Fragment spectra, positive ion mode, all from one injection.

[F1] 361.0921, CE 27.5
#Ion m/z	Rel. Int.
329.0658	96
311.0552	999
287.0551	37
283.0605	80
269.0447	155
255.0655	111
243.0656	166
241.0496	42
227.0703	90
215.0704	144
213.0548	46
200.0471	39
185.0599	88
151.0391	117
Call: C18H17O8+; most likely C18H16O8 as [M+H]+. No structure assigned.

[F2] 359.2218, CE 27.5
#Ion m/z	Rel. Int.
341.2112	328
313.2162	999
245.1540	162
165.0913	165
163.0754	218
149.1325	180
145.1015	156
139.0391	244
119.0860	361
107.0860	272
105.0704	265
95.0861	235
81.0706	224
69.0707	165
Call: C22H31O4+; most likely C22H30O4 as [M+H]+. No structure assigned.

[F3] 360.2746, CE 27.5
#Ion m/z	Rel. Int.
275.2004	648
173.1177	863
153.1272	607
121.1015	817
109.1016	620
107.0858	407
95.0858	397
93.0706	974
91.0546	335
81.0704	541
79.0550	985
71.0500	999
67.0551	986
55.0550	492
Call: C19H38NO5+; most likely C19H34O5 as [M+NH4]+. No structure assigned. Class: Fatty Acyls.

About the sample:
Study organism: Amorpha fruticosa
Instrument: Q Exactive
Title: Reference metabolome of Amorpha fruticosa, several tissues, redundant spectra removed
